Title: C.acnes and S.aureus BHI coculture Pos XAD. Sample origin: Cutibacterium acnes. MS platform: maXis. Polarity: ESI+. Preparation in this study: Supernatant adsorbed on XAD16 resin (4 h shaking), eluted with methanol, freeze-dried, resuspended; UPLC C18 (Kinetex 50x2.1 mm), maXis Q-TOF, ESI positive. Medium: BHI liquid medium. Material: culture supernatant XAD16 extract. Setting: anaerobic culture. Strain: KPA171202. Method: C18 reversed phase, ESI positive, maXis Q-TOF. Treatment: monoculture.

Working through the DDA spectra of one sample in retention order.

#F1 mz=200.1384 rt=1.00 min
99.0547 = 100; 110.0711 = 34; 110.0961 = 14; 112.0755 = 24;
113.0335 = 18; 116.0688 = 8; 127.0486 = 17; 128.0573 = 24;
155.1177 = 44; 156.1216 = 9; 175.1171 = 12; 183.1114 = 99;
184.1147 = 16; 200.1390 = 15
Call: Composition C9H18N3O2+; not identified further. Confidence 0.98.
Assigned peaks: 99.0547: C4H7N2O+; 110.0711: C5H8N3+ (loss of C4H10O2); 110.0961: C7H12N+ (loss of C2H6N2O2); 112.0755: C6H10NO+ (loss of C3H8N2O); 113.0335: C4H5N2O2+ (loss of C5H13N); 127.0486: C5H7N2O2+ (loss of C4H11N); 155.1177: C8H15N2O+ (loss of CH3NO); 183.1114: C9H15N2O2+ (loss of NH3); 200.1390: C9H18N3O2+ (precursor)
Ranked candidates for C9H17N3O2 [M+H]+: 0.39 3-(4-aminobutyl)-6-methylpiperazine-2,5-dione, CC1NC(=O)C(CCCCN)NC1=O; 0.61 other

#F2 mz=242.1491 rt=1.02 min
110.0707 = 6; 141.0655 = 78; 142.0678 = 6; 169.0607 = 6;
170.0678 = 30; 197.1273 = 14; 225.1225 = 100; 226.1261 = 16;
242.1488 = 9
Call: Best ion formula, uncertain: C11H20N3O3+. Confidence 0.82.
Assigned peaks: 110.0707: C5H8N3+; 141.0655: C6H9N2O2+; 169.0607: C7H9N2O3+ (loss of C4H11N); 170.0678: C7H10N2O3+•; 197.1273: C10H17N2O2+ (loss of CH3NO); 225.1225: C11H17N2O3+ (loss of NH3); 242.1488: C11H20N3O3+ (precursor)
Ranked candidates for C11H19N3O3 [M+H]+: 0.11 NCCCCC1NC(=O)C2CC(O)CN2C1=O (in silico); 0.08 CC(C)CC1NC(=O)C(CCC(N)=O)NC1=O; 0.81 other

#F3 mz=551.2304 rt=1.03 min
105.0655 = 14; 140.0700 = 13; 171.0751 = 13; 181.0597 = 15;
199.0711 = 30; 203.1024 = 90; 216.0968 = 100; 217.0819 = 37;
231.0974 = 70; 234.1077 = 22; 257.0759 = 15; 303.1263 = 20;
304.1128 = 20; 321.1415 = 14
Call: C20H35N6O12+; most likely C20H34N6O12 as [M+H]+. No structure assigned. Class: Carboxylic acids and derivatives. Confidence 0.96.
Assigned peaks: 105.0655: C3H9N2O2+; 140.0700: C7H10NO2+; 171.0751: C7H11N2O3+; 181.0597: C8H9N2O3+; 216.0968: C8H14N3O4+; 217.0819: C9H9N6O+; 231.0974: C10H11N6O+; 234.1077: C8H16N3O5+; 303.1263: C10H23O10+; 304.1128: C11H18N3O7+
Ranked candidates for C20H34N6O12 [M+H]+: 0.15 CC(O)C(N)C(=O)NC(CCC(=O)O)C(=O)NC(CO)C(=O)NC(CCC(N)=O)C(=O)NC(CO)C(=O)O (in silico); 0.85 other

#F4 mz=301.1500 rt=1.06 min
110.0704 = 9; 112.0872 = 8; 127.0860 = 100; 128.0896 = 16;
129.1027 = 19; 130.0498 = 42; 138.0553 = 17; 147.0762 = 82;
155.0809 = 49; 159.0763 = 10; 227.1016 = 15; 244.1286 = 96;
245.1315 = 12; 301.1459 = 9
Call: C12H21N4O5+; most likely C12H20N4O5 as [M+H]+. No structure assigned. Class: Polypeptides. Confidence 0.96.
Assigned peaks: 110.0704: C5H8N3+; 127.0860: C6H11N2O+; 130.0498: C5H8NO3+; 147.0762: C5H11N2O3+; 155.0809: C7H11N2O2+; 159.0763: C6H11N2O3+; 227.1016: C10H15N2O4+ (loss of C2H6N2O); 244.1286: C10H18N3O4+ (loss of C2H3NO); 301.1459: C12H21N4O5+ (precursor)
Ranked candidates for C12H20N4O5 [M+H]+: 0.49 Gly-Pro-Gln, NCC(=O)N1CCCC1C(=O)NC(CCC(N)=O)C(=O)O; 0.51 other

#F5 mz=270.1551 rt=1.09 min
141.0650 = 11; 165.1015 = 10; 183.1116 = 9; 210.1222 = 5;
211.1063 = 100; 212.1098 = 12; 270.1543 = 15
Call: C11H20N5O3+; most likely C11H19N5O3 as [M+H]+. No structure assigned. Class: Carboxylic acids and derivatives. Confidence 0.96.
Assigned peaks: 141.0650: C6H9N2O2+; 165.1015: C9H13N2O+; 183.1116: C9H15N2O2+ (loss of C2H5N3O); 210.1222: C10H16N3O2+ (loss of CH4N2O); 211.1063: C10H15N2O3+ (loss of CH5N3); 270.1543: C11H20N5O3+ (precursor)
Ranked candidates for C11H19N5O3 [M+H]+: 0.15 N=C(N)NCCCC1NC(=O)C2CC(O)CN2C1=O (in silico); 0.03 NC(N)=NCCCC1NC2CCC(C(=O)O)N2C1=O (in silico); 0.82 other

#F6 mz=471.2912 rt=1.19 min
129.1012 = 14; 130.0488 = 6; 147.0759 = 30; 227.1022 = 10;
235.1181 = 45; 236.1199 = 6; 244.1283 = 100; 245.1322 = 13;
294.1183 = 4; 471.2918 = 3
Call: C21H39N6O6+; most likely C21H38N6O6 as [M+H]+. No structure assigned. Confidence 0.98.
Assigned peaks: 129.1012: C6H13N2O+; 130.0488: C5H8NO3+; 147.0759: C5H11N2O3+; 235.1181: C11H15N4O2+; 244.1283: C10H18N3O4+; 471.2918: C21H39N6O6+ (precursor)
Ranked candidates for C21H38N6O6 [M+H]+: 0.17 CC(C)C(NC(=O)C(N)CCCCN)C(=O)N1CCCC1C(=O)NC(CCC(N)=O)C(=O)O (in silico); 0.83 other

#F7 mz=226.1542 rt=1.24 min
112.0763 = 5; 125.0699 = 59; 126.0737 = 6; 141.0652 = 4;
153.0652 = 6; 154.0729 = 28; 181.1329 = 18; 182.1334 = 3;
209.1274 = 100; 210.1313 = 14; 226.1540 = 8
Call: Composition C11H20N3O2+; not identified further. Class: Carboxylic acids and derivatives. Confidence 0.99.
Assigned peaks: 125.0699: C6H9N2O+; 141.0652: C6H9N2O2+ (loss of C5H11N); 153.0652: C7H9N2O2+ (loss of C4H11N); 154.0729: C7H10N2O2+•; 181.1329: C10H17N2O+ (loss of CH3NO); 209.1274: C11H17N2O2+ (loss of NH3); 226.1540: C11H20N3O2+ (precursor)

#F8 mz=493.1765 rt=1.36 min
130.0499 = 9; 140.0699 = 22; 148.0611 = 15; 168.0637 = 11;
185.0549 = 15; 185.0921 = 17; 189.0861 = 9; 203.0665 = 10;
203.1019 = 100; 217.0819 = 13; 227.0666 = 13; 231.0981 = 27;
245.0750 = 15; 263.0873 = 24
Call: C18H29N4O12+; most likely C18H28N4O12 as [M+H]+. No structure assigned. Class: Polypeptides. Confidence 0.91.
Assigned peaks: 130.0499: C5H8NO3+; 140.0699: C7H10NO2+; 168.0637: C8H10NO3+; 185.0549: C7H9N2O4+; 189.0861: C7H13N2O4+; 203.1019: C8H15N2O4+; 231.0981: C12H13N3O2+•; 245.0750: C9H13N2O6+
Ranked candidates for C18H28N4O12 [M+H]+: 0.12 CC(O)C(N)C(=O)NC(CCC(=O)O)C(=O)NC(CC(=O)O)C(=O)NC(CCC(=O)O)C(=O)O (in silico); 0.88 other

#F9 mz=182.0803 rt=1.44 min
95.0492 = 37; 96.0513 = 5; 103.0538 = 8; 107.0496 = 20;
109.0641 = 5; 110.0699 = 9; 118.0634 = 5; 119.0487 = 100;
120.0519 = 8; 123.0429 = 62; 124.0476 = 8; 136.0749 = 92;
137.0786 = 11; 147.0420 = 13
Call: Level 3: C9H11NO3 | [M+H]+ | Tyrosine or isomer | NC(Cc1ccc(O)cc1)C(=O)O Ambiguous: o-Tyrosine (NC(Cc1ccccc1O)C(=O)O) fits too. Compound class: Organic acids and derivatives / Carboxylic acids and derivatives.
Assigned peaks: 95.0492: C6H7O+ (loss of C3H5NO2); 103.0538: C8H7+ (loss of CH5NO3); 109.0641: C7H9O+ (loss of C2H3NO2); 119.0487: C8H7O+ (loss of CH5NO2); 123.0429: C7H7O2+ (loss of C2H5NO); 136.0749: C8H10NO+ (loss of CH2O2)

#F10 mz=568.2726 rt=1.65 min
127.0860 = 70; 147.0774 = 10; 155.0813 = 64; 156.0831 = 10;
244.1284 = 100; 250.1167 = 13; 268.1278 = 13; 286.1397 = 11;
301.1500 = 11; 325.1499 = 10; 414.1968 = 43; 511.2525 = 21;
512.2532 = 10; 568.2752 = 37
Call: C24H38N7O9+; most likely C24H37N7O9 as [M+H]+. No structure assigned. Class: Polypeptides. Confidence 0.91.
Assigned peaks: 127.0860: C6H11N2O+; 147.0774: C8H9N3+•; 155.0813: C7H11N2O2+; 250.1167: C12H16N3O3+; 268.1278: C12H18N3O4+; 286.1397: C13H16N7O+; 414.1968: C17H28N5O7+; 568.2752: C24H38N7O9+ (precursor)
Ranked candidates for C24H37N7O9 [M+H]+: 0.11 NCC(=O)N1CCCC1C(=O)N1CC(O)CC1C(=O)NCC(=O)N1CCCC1C(=O)NC(CCC(N)=O)C(=O)O (in silico); 0.89 other

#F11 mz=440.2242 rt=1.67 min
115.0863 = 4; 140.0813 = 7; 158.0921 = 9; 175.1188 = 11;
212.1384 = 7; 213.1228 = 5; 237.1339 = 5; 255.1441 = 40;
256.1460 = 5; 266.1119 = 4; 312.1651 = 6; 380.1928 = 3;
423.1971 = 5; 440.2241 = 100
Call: C18H30N7O6+; most likely C18H29N7O6 as [M+H]+. No structure assigned. Class: Polypeptides. Confidence 0.99.
Assigned peaks: 115.0863: C5H11N2O+; 140.0813: C6H10N3O+; 158.0921: C6H12N3O2+; 175.1188: C6H15N4O2+; 212.1384: C10H18N3O2+; 213.1228: C10H17N2O3+; 237.1339: C11H17N4O2+; 255.1441: C11H19N4O3+; 266.1119: C12H16N3O4+; 312.1651: C13H22N5O4+; 423.1971: C18H27N6O6+ (loss of NH3); 440.2241: C18H30N7O6+ (precursor)
Ranked candidates for C18H29N7O6 [M+H]+: 0.16 N=C(N)NCCCC(NC(=O)C1CCCN1C(=O)CNC(=O)C1CCC(=O)N1)C(=O)O (in silico); 0.84 other

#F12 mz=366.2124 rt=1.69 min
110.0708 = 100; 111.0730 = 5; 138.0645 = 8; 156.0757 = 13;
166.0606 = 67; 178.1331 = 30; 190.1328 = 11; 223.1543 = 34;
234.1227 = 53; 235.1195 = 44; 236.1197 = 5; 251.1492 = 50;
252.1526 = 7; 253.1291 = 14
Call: C17H28N5O4+; most likely C17H27N5O4 as [M+H]+. No structure assigned. Confidence 1.00.
Assigned peaks: 110.0708: C5H8N3+; 138.0645: C6H8N3O+; 156.0757: C6H10N3O2+; 166.0606: C7H8N3O2+; 178.1331: C10H16N3+; 190.1328: C11H16N3+; 223.1543: C11H19N4O+; 234.1227: C12H16N3O2+; 235.1195: C13H17NO3+•; 251.1492: C12H19N4O2+
Ranked candidates for C17H27N5O4 [M+H]+: 0.47 CC(C)CC(N)C(=O)NC(Cc1cnc[nH]1)C(=O)N1CCCC1C(=O)O; 0.11 CCC(C)C(N)C(=O)NC(Cc1cnc[nH]1)C(=O)N1CCCC1C(=O)O; 0.42 other

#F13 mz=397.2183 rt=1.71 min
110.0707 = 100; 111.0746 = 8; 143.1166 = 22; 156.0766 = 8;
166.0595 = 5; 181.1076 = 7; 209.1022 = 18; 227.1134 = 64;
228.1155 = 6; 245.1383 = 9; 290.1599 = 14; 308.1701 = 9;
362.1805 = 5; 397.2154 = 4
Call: C17H29N6O5+; most likely C17H28N6O5 as [M+H]+. No structure assigned. Class: Polypeptides. Confidence 0.97.
Assigned peaks: 110.0707: C5H8N3+; 143.1166: C7H15N2O+; 156.0766: C6H10N3O2+; 166.0595: C7H8N3O2+; 181.1076: C8H13N4O+; 209.1022: C9H13N4O2+; 227.1134: C9H15N4O3+; 245.1383: C13H17N4O+; 290.1599: C14H20N5O2+; 308.1701: C14H22N5O3+ (loss of C3H7NO2); 362.1805: C17H24N5O4+ (loss of H2O + NH3); 397.2154: C17H29N6O5+ (precursor)
Ranked candidates for C17H28N6O5 [M+H]+: 0.12 CC(C)CC(NC(=O)CN)C(=O)NC(Cc1cnc[nH]1)C(=O)NC(C)C(=O)O (in silico); 0.10 CCC(C)C(NC(=O)CN)C(=O)NC(Cc1cnc[nH]1)C(=O)NC(C)C(=O)O (in silico); 0.78 other

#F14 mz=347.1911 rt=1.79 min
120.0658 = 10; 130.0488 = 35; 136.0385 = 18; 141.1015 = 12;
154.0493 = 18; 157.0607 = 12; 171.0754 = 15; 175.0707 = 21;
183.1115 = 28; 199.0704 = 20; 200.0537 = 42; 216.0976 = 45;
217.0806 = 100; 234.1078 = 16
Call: C14H27N4O6+; most likely C14H26N4O6 as [M+H]+. No structure assigned. Class: Polypeptides. Confidence 1.00.
Assigned peaks: 120.0658: C4H10NO3+; 130.0488: C5H8NO3+; 136.0385: C7H6NO2+; 141.1015: C7H13N2O+; 154.0493: C7H8NO3+; 157.0607: C6H9N2O3+; 171.0754: C7H11N2O3+; 175.0707: C6H11N2O4+; 183.1115: C9H15N2O2+; 199.0704: C8H11N2O4+; 200.0537: C8H10NO5+; 217.0806: C8H13N2O5+; 234.1078: C8H16N3O5+
Ranked candidates for C14H26N4O6 [M+H]+: 0.10 Ile-Asn-Thr, CCC(C)C(N)C(=O)NC(CC(N)=O)C(=O)NC(C(=O)O)C(C)O; 0.08 Leu-Asn-Thr, CC(C)CC(N)C(=O)NC(CC(N)=O)C(=O)NC(C(=O)O)C(C)O; 0.82 other

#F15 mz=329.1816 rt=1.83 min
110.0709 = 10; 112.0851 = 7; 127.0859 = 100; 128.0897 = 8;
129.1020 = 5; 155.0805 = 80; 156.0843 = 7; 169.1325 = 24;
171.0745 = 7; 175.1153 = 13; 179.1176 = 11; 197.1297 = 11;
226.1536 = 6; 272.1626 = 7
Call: C14H25N4O5+; most likely C14H24N4O5 as [M+H]+. No structure assigned. Class: Polypeptides. Confidence 0.93.
Assigned peaks: 110.0709: C5H8N3+; 127.0859: C6H11N2O+; 129.1020: C6H13N2O+; 155.0805: C7H11N2O2+; 169.1325: C9H17N2O+; 171.0745: C7H11N2O3+; 179.1176: C10H15N2O+; 226.1536: C11H20N3O2+
Ranked candidates for C14H24N4O5 [M+H]+: 0.17 CC(C)C(NC(=O)C1CCCN1C(=O)CN)C(=O)NCC(=O)O (in silico); 0.83 other

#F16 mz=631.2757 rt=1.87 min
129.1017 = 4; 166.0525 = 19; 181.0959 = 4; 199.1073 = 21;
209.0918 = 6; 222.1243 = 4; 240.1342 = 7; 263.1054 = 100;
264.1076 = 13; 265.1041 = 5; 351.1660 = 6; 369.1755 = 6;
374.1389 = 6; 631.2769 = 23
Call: C26H43N6O10S+; most likely C26H42N6O10S as [M+H]+. No structure assigned. Class: Polypeptides. Confidence 0.93.
Assigned peaks: 129.1017: C6H13N2O+; 166.0525: C5H12NO3S+; 199.1073: C9H15N2O3+; 209.0918: C10H13N2O3+; 369.1755: C16H25N4O6+; 374.1389: C20H24NO4S+; 631.2769: C26H43N6O10S+ (precursor)
Ranked candidates for C26H42N6O10S [M+H]+: 0.23 CS(=O)CCC(NC(=O)C1CCCN1C(=O)C(CCC(=O)O)NC(=O)C(CCCCN)NC(=O)C1CCC(=O)N1)C(=O)O (in silico); 0.77 other

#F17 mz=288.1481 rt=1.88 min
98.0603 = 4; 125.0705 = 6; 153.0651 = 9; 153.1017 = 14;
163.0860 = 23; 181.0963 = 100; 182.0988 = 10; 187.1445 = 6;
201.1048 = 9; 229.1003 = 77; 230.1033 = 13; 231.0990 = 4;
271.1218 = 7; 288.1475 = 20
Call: C11H22N5O2S+; most likely C11H21N5O2S as [M+H]+. No structure assigned. Confidence 0.90.
Assigned peaks: 125.0705: C6H9N2O+; 153.0651: C7H9N2O2+; 153.1017: C8H13N2O+; 163.0860: C9H11N2O+; 181.0963: C9H13N2O2+; 201.1048: C9H17N2OS+ (loss of C2H5N3O); 271.1218: C11H19N4O2S+ (loss of NH3); 288.1475: C11H22N5O2S+ (precursor)
Ranked candidates for C11H21N5O2S [M+H]+: 0.20 CSCCC1NC(=O)C(CCCNC(=N)N)NC1=O (in silico); 0.80 other

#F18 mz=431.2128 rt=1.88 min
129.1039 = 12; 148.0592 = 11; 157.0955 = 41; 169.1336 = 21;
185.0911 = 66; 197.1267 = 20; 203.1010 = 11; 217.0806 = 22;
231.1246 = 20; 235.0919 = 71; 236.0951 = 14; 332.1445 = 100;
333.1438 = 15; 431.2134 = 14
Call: C18H31N4O8+; most likely C18H30N4O8 as [M+H]+. No structure assigned. Class: Polypeptides. Confidence 0.92.
Assigned peaks: 148.0592: C5H10NO4+; 157.0955: C7H13N2O2+; 185.0911: C8H13N2O3+; 197.1267: C10H17N2O2+; 203.1010: C8H15N2O4+; 217.0806: C8H13N2O5+; 231.1246: C14H17NO2+•; 235.0919: C8H15N2O6+; 333.1438: C17H21N2O5+ (loss of CH10N2O3); 431.2134: C18H31N4O8+ (precursor)
Ranked candidates for C18H30N4O8 [M+H]+: 0.19 CC(C)C(N)C(=O)N1CCCC1C(=O)NC(CO)C(=O)NC(CCC(=O)O)C(=O)O (in silico); 0.81 other

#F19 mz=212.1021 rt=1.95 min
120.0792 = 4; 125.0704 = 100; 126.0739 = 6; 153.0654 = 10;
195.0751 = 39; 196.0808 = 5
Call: C9H14N3O3+; most likely C9H13N3O3 as [M+H]+. No structure assigned. Class: Carboxylic acids and derivatives. Confidence 0.92.
Assigned peaks: 125.0704: C6H9N2O+ (loss of C3H5NO2); 153.0654: C7H9N2O2+ (loss of C2H5NO); 195.0751: C9H11N2O3+ (loss of NH3)
Ranked candidates for C9H13N3O3 [M+H]+: 0.06 NC(=O)CC1NC(=O)C2CCCN2C1=O (in silico); 0.04 2-amino-3-(4,6-dimethyl-2-oxopyrimidin-1-yl)propanoic acid, Cc1cc(C)n(CC(N)C(=O)O)c(=O)n1; 0.90 other

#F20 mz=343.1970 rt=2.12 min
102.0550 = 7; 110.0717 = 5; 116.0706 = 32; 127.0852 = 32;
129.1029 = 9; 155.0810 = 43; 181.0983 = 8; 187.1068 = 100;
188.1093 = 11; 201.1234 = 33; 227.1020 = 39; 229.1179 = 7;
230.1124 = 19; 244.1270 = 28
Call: C15H27N4O5+; most likely C15H26N4O5 as [M+H]+. No structure assigned. Class: Polypeptides. Confidence 0.98.
Assigned peaks: 102.0550: C4H8NO2+; 116.0706: C5H10NO2+; 127.0852: C6H11N2O+; 155.0810: C7H11N2O2+; 187.1068: C8H15N2O3+; 227.1020: C10H15N2O4+; 229.1179: C10H17N2O4+; 230.1124: C9H16N3O4+; 244.1270: C10H18N3O4+ (loss of C5H9NO)
Ranked candidates for C15H26N4O5 [M+H]+: 0.12 CC(NC(=O)C1CCCN1C(=O)CNC(=O)C(N)C(C)C)C(=O)O (in silico); 0.88 other

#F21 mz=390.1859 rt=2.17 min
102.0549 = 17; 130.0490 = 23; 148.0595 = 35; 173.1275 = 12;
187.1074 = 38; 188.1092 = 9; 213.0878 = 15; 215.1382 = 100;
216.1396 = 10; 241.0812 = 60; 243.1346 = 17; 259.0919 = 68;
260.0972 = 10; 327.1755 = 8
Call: C16H28N3O8+; most likely C16H27N3O8 as [M+H]+. No structure assigned. Class: Polypeptides. Confidence 0.99.
Assigned peaks: 102.0549: C4H8NO2+; 130.0490: C5H8NO3+; 148.0595: C5H10NO4+; 173.1275: C8H17N2O2+; 187.1074: C8H15N2O3+; 213.0878: C12H11N3O+•; 215.1382: C10H19N2O3+; 241.0812: C10H13N2O5+; 243.1346: C14H17N3O+•; 259.0919: C10H15N2O6+
Ranked candidates for C16H27N3O8 [M+H]+: 0.08 Ile-Glu-Glu, CCC(C)C(N)C(=O)NC(CCC(=O)O)C(=O)NC(CCC(=O)O)C(=O)O; 0.08 Leu-Glu-Glu, CC(C)CC(N)C(=O)NC(CCC(=O)O)C(=O)NC(CCC(=O)O)C(=O)O; 0.84 other

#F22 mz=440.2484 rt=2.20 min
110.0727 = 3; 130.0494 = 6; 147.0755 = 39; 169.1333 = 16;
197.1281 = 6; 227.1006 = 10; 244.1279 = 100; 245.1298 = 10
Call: C20H34N5O6+; most likely C20H33N5O6 as [M+H]+. No structure assigned. Class: Polypeptides. Confidence 0.99.
Assigned peaks: 130.0494: C5H8NO3+; 147.0755: C5H11N2O3+; 169.1333: C9H17N2O+; 197.1281: C10H17N2O2+; 227.1006: C10H15N2O4+; 244.1279: C10H18N3O4+
Ranked candidates for C20H33N5O6 [M+H]+: 0.24 CC(C)C(NC(=O)C1CCCN1)C(=O)N1CCCC1C(=O)NC(CCC(N)=O)C(=O)O (in silico); 0.76 other

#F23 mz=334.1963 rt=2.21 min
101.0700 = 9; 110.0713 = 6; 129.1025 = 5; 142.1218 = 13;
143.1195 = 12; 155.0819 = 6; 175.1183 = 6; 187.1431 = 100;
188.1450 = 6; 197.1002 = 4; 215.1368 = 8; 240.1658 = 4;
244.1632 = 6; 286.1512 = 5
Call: C14H28N3O6+; most likely C14H27N3O6 as [M+H]+. No structure assigned. Class: Polypeptides. Confidence 0.96.
Assigned peaks: 101.0700: C4H9N2O+; 110.0713: C5H8N3+; 129.1025: C6H13N2O+; 142.1218: C8H16NO+; 187.1431: C9H19N2O2+; 197.1002: C7H17O6+; 244.1632: C11H22N3O3+ (loss of C3H6O3)
Ranked candidates for C14H27N3O6 [M+H]+: 0.10 Leu-Thr-Thr, CC(C)CC(N)C(=O)NC(C(=O)NC(C(=O)O)C(C)O)C(C)O; 0.04 Ile-Thr-Thr, CCC(C)C(N)C(=O)NC(C(=O)NC(C(=O)O)C(C)O)C(C)O; 0.04 Thr-Ile-Thr, CCC(C)C(NC(=O)C(N)C(C)O)C(=O)NC(C(=O)O)C(C)O; 0.82 other

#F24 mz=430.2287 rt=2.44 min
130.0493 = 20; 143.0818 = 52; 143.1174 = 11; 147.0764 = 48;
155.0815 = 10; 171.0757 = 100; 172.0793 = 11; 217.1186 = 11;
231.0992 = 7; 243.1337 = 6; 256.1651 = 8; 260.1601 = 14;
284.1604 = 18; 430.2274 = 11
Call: C18H32N5O7+; most likely C18H31N5O7 as [M+H]+. No structure assigned. Confidence 0.97.
Assigned peaks: 130.0493: C5H8NO3+; 143.1174: C7H15N2O+; 147.0764: C5H11N2O3+; 155.0815: C7H11N2O2+; 171.0757: C7H11N2O3+; 284.1604: C15H24O5+•; 430.2274: C18H32N5O7+ (precursor)

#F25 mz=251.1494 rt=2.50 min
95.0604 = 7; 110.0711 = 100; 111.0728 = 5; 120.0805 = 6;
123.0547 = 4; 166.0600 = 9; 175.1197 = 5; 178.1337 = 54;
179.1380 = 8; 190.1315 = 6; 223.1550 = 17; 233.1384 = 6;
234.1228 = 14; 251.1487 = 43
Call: Composition C12H19N4O2+; not identified further. Class: Carboxylic acids and derivatives. Confidence 1.00.
Assigned peaks: 95.0604: C5H7N2+; 110.0711: C5H8N3+; 120.0805: C8H10N+; 123.0547: C6H7N2O+; 166.0600: C7H8N3O2+ (loss of C5H11N); 178.1337: C10H16N3+ (loss of C2H3NO2); 223.1550: C11H19N4O+ (loss of CO); 233.1384: C12H17N4O+ (loss of H2O); 234.1228: C12H16N3O2+ (loss of NH3); 251.1487: C12H19N4O2+ (precursor)
Ranked candidates for C12H18N4O2 [M+H]+: 0.10 Cyclo(histidyl-leucyl), CC(C)CC1NC(=O)C(Cc2cnc[nH]2)NC1=O; 0.90 other

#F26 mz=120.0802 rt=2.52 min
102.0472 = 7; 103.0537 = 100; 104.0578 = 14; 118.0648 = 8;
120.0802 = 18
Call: Composition C8H10N+; not identified further. Confidence 1.00.
Assigned peaks: 103.0537: C8H7+ (loss of NH3); 120.0802: C8H10N+ (precursor)

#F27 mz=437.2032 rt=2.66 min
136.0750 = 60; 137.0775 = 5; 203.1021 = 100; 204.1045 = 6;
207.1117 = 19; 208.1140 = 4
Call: C20H29N4O7+; most likely C20H28N4O7 as [M+H]+. No structure assigned. Class: Polypeptides. Confidence 0.94.
Assigned peaks: 136.0750: C8H10NO+; 203.1021: C8H15N2O4+; 207.1117: C11H15N2O2+
Ranked candidates for C20H28N4O7 [M+H]+: 0.21 CC(N)C(=O)NC(Cc1ccc(O)cc1)C(=O)N1CCCC1C(=O)NC(CO)C(=O)O (in silico); 0.79 other

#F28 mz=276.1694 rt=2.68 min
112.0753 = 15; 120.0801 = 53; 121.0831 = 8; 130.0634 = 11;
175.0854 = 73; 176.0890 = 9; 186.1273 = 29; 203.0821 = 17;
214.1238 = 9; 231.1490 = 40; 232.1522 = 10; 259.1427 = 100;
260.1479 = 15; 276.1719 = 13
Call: Composition C15H22N3O2+; not identified further. Class: Carboxylic acids and derivatives. Confidence 1.00.
Assigned peaks: 112.0753: C6H10NO+; 120.0801: C8H10N+; 130.0634: C9H8N+; 175.0854: C10H11N2O+; 186.1273: C13H16N+ (loss of C2H6N2O2); 259.1427: C15H19N2O2+ (loss of NH3); 276.1719: C15H22N3O2+ (precursor)
Ranked candidates for C15H21N3O2 [M+H]+: 0.18 3-(4-aminobutyl)-6-benzylpiperazine-2,5-dione, NCCCCC1NC(=O)C(Cc2ccccc2)NC1=O; 0.03 CC(C)(N)CC1NC(=O)C(Cc2ccccc2)NC1=O (in silico); 0.79 other

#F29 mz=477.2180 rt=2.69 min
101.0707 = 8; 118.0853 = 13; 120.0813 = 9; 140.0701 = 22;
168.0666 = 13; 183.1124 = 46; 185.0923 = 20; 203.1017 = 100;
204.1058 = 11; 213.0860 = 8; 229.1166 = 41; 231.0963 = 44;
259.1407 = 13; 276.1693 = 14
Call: C19H33N4O10+; most likely C19H32N4O10 as [M+H]+. No structure assigned. Class: Polypeptides. Confidence 0.97.
Assigned peaks: 101.0707: C4H9N2O+; 118.0853: C5H12NO2+; 140.0701: C7H10NO2+; 168.0666: C11H8N2+•; 183.1124: C9H15N2O2+; 203.1017: C8H15N2O4+; 213.0860: C9H13N2O4+; 229.1166: C10H17N2O4+; 231.0963: C9H15N2O5+; 276.1693: C15H22N3O2+
Ranked candidates for C19H32N4O10 [M+H]+: 0.14 CC(C)C(NC(=O)C(CCC(=O)O)NC(=O)C(CCC(=O)O)NC(=O)C(N)C(C)O)C(=O)O (in silico); 0.86 other

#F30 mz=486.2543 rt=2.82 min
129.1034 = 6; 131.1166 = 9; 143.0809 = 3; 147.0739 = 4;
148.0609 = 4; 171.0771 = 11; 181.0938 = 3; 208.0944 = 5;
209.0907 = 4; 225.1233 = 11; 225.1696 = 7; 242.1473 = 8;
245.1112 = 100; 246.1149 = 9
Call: Composition C21H36N5O8+; not identified further. Confidence 0.94.
Assigned peaks: 131.1166: C6H15N2O+; 225.1696: C11H21N4O+; 245.1112: C10H17N2O5+
